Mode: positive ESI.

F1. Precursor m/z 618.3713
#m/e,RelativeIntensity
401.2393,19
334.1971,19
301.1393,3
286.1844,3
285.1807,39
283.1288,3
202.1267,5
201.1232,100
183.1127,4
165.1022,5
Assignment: Likely formula C28H51N5O10 ([M+H]+, ion C28H52N5O10+). Class: Fatty Acyls. Confidence 0.99. It comes off at 3.7 min.
Peak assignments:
- 165.1022: C9H13N2O+
- 285.1807: C14H25N2O4+
- 334.1971: C14H28N3O6+
Possible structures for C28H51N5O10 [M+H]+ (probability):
- CC(C)CC(=O)N(O)CCCCCNC(=O)CCC(=O)N(O)CCCCCNC(=O)CCC(=O)N(O)CCCCC(=O)O (in silico) 0.24
- other 0.76

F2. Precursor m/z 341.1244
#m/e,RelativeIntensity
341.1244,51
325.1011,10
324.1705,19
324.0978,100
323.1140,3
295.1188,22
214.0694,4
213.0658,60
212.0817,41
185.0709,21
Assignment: Likely formula C17H16N4O4 ([M+H]+, ion C17H17N4O4+). Class: Carboxylic acids and derivatives. Confidence 1.00. It comes off at 4.1 min.
Peak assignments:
- 185.0709: C11H9N2O+
- 212.0817: C12H10N3O+
- 213.0658: C12H9N2O2+
- 295.1188: C16H15N4O2+
- 324.0978: C17H14N3O4+
- 341.1244: precursor
Possible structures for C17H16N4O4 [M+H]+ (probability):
- NC(=O)CCC(NC(=O)c1cc2c(cn1)[nH]c1ccccc12)C(=O)O 0.11
- NC(=O)CCC(NC(=O)c1nccc2c1[nH]c1ccccc12)C(=O)O (in silico) 0.09
- other 0.80

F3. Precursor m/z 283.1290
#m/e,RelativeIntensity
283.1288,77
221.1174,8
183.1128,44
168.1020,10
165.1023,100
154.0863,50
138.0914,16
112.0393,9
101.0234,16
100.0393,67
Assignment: Ion formula C13H19N2O5+; adduct and structure open. Confidence 0.97. It comes off at 3.6 min.
Peak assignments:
- 100.0393: C4H6NO2+
- 101.0234: C4H5O3+
- 112.0393: C5H6NO2+
- 138.0914: C8H12NO+
- 154.0863: C8H12NO2+
- 165.1023: C9H13N2O+
- 168.1020: C9H14NO2+
- 183.1128: C9H15N2O2+
- 283.1288: precursor

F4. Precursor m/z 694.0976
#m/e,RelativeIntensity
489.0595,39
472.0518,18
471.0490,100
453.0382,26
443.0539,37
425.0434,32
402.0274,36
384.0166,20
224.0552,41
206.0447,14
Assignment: No confident match or formula. It comes off at 3.6 min.

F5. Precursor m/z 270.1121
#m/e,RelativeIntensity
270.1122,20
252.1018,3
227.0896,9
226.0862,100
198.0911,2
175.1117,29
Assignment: Tentative composition C16H16NO3+. Confidence 0.90. It comes off at 4.0 min.
Peak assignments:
- 226.0862: C14H12NO2+
- 270.1122: precursor
Possible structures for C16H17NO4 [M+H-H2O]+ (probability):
- Noroxymorphone, O=C1CCC2(O)C3Cc4ccc(O)c5c4C2(CCN3)C1O5 0.30
- other 0.70

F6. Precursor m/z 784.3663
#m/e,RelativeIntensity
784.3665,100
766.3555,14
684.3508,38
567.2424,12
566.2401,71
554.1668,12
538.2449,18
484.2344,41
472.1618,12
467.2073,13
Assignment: Not annotated. It comes off at 4.1 min.

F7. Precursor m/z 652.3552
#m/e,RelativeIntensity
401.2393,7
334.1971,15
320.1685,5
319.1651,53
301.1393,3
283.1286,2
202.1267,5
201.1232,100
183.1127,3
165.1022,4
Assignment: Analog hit: MFO-1 | CC(=O)N(O)CCCCCNC(=O)CCC(=O)N(O)CCCCCNC(=O)CCC(=O)N(O)CCCCC(=O)O | [M+H]+ | delta +76.0313 | +C6H4. (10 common, 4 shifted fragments) So [M+H]+ of C31H49N5O10. The link is tentative. It comes off at 4.0 min.
Peak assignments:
- 165.1022: C9H13N2O+
- 183.1127: C9H15N2O2+
- 283.1286: C13H19N2O5+
- 301.1393: C13H21N2O6+
- 319.1651: C17H23N2O4+
- 334.1971: C14H28N3O6+

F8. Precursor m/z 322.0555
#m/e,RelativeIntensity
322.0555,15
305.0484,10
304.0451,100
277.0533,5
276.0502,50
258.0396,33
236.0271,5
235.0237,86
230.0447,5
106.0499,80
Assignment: Tentative composition C14H12NO8+. Confidence 0.86. It comes off at 3.8 min.
Peak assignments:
- 230.0447: C12H8NO4+
- 235.0237: C11H7O6+
- 258.0396: C13H8NO5+
- 276.0502: C13H10NO6+
- 304.0451: C14H10NO7+
- 322.0555: precursor

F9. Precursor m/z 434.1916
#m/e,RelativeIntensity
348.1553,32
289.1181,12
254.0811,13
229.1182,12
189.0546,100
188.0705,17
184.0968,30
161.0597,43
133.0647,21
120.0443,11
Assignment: Ion formula C21H28N3O7+; adduct and structure open. Confidence 0.99. It comes off at 3.4 min.
Peak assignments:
- 120.0443: C7H6NO+
- 133.0647: C9H9O+
- 161.0597: C10H9O2+
- 184.0968: C9H14NO3+
- 188.0705: C11H10NO2+
- 189.0546: C11H9O3+
- 229.1182: C10H17N2O4+
- 254.0811: C15H12NO3+
- 289.1181: C15H17N2O4+
- 348.1553: C17H22N3O5+

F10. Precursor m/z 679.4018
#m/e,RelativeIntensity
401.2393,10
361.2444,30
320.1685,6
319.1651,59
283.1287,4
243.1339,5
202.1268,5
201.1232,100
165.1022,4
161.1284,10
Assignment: Likely formula C33H54N6O9 ([M+H]+, ion C33H55N6O9+). Class: Benzene and substituted derivatives. Confidence 0.95. It comes off at 3.9 min.
Peak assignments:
- 161.1284: C7H17N2O2+
- 165.1022: C9H13N2O+
- 243.1339: C11H19N2O4+
- 361.2444: C16H33N4O5+
- 401.2393: C18H33N4O6+
Possible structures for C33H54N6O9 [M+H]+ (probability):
- CC(=O)N(O)CCCCCNC(=O)CCC(=O)N(O)CCCCCNC(=O)CCC(=O)N(O)CCCCCNC(=O)Cc1ccccc1 0.23
- CC(=O)NCCCCCN(O)C(=O)CCC(=O)NCCCCCN(O)C(=O)CCC(=O)NCCCCCN(O)C(=O)Cc1ccccc1 (in silico) 0.03
- other 0.74

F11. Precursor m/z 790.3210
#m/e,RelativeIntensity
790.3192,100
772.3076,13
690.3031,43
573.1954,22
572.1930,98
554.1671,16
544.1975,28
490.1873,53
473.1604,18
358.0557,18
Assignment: No annotation. It comes off at 3.5 min.

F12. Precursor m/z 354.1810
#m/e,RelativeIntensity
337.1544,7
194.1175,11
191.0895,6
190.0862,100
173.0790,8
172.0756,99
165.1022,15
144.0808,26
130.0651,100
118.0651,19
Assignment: Likely formula C20H23N3O3 ([M+H]+, ion C20H24N3O3+). Confidence 0.81. It comes off at 3.5 min.
Peak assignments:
- 118.0651: C8H8N+
- 130.0651: C9H8N+
- 144.0808: C10H10N+
- 165.1022: C9H13N2O+
- 172.0756: C11H10NO+
- 190.0862: C11H12NO2+
- 194.1175: C11H16NO2+
- 337.1544: C20H21N2O3+

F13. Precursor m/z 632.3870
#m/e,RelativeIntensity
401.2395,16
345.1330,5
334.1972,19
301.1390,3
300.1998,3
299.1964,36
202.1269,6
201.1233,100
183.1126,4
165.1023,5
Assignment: Likely formula C29H53N5O10 ([M+H]+, ion C29H54N5O10+). Class: Fatty Acyls. Confidence 0.98. It comes off at 4.1 min.
Peak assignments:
- 165.1023: C9H13N2O+
- 299.1964: C15H27N2O4+
- 334.1972: C14H28N3O6+
Possible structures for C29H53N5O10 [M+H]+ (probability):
- CC(C)CCC(=O)N(O)CCCCCNC(=O)CCC(=O)N(O)CCCCCNC(=O)CCC(=O)N(O)CCCCC(=O)O (in silico) 0.11
- CCCCCC(=O)N(O)CCCCCNC(=O)CCC(=O)N(O)CCCCCNC(=O)CCC(=O)N(O)CCCCC(=O)O (in silico) 0.10
- CON(CCCCCNC(=O)CCC(=O)N(O)CCCCCNC(=O)CCC(=O)N(O)CCCCCO)C(=O)CCC(C)=O 0.07
- other 0.72

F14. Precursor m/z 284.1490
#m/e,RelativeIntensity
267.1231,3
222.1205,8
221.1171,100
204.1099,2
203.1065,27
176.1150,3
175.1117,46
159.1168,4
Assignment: Tentative composition C14H22NO5+. Confidence 0.87. It comes off at 3.5 min.
Peak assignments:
- 159.1168: C12H15+
- 175.1117: C12H15O+
- 203.1065: C13H15O2+
- 221.1171: C13H17O3+

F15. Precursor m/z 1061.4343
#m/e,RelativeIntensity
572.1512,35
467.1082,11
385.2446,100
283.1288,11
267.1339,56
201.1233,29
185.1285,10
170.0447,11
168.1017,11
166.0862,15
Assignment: Unknown. It comes off at 3.5 min.

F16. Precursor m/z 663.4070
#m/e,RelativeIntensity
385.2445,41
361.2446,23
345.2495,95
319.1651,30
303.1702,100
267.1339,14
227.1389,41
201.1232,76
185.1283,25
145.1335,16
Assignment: Likely formula C33H54N6O8 ([M+H]+, ion C33H55N6O8+). Class: Benzene and substituted derivatives. Confidence 0.95. It comes off at 3.8 min.
Peak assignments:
- 145.1335: C7H17N2O+
- 185.1283: C9H17N2O2+
- 227.1389: C11H19N2O3+
- 303.1702: C17H23N2O3+
- 345.2495: C16H33N4O4+
- 361.2446: C16H33N4O5+
- 385.2445: C18H33N4O5+
Possible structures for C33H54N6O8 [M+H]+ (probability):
- CC(=O)NCCCCCN(O)C(=O)CCC(=O)NCCCCCN(O)C(=O)CCC(=O)NCCCCCNC(=O)Cc1ccccc1 (in silico) 0.10
- other 0.90

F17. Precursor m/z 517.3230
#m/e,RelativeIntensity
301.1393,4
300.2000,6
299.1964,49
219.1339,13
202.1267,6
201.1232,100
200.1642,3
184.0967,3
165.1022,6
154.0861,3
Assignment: Likely formula C24H44N4O8 ([M+H]+, ion C24H45N4O8+). Class: Fatty Acyls. Confidence 0.99. It comes off at 4.0 min.
Peak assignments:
- 165.1022: C9H13N2O+
- 219.1339: C9H19N2O4+
- 299.1964: C15H27N2O4+
- 301.1393: C13H21N2O6+
Possible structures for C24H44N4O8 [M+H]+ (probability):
- CCCCCC(=O)N(O)CCCCCNC(=O)CCC(=O)N(O)CCCCCNC(=O)CCC(=O)O (in silico) 0.19
- CC(C)CCC(=O)N(O)CCCCCNC(=O)CCC(=O)N(O)CCCCCNC(=O)CCC(=O)O 0.11
- CCCCCC(=O)NCCCCCN(O)C(=O)CCC(=O)NCCCCCN(O)C(=O)CCC(=O)O (in silico) 0.03
- other 0.67

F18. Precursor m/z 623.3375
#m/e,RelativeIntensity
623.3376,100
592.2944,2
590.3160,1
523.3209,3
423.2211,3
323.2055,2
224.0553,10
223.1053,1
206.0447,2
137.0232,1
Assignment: Likely formula C27H48N6O9 ([M+Na]+, ion C27H48N6NaO9+). Class: Macrolactams. Confidence 0.98. It comes off at 3.3 min.
Peak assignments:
- 137.0232: C7H5O3+
- 223.1053: C9H16N2NaO3+
- 523.3209: C23H44N6NaO6+
- 592.2944: C26H43N5NaO9+
- 623.3376: precursor

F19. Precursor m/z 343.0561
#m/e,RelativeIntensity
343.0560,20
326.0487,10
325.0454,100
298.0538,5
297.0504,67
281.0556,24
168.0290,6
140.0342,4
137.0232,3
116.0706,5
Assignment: Ion C16H11N2O7+; neutral C16H10N2O7, RDBE 13; structure open. It comes off at 4.2 min.
Peak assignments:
- 140.0342: C6H6NO3+
- 168.0290: C7H6NO4+
- 281.0556: C15H9N2O4+
- 297.0504: C15H9N2O5+
- 325.0454: C16H9N2O6+
- 343.0560: precursor

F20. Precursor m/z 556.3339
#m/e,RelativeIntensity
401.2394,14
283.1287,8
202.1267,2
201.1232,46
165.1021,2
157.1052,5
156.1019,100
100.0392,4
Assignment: Unknown. It comes off at 3.8 min.

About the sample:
Source: Streptomyces sp.
MS platform: Q Exactive
Time: 14 days
Extract: methanol
Method: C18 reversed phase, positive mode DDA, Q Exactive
Medium: ISP-2 agar
Material: culture extract
Title: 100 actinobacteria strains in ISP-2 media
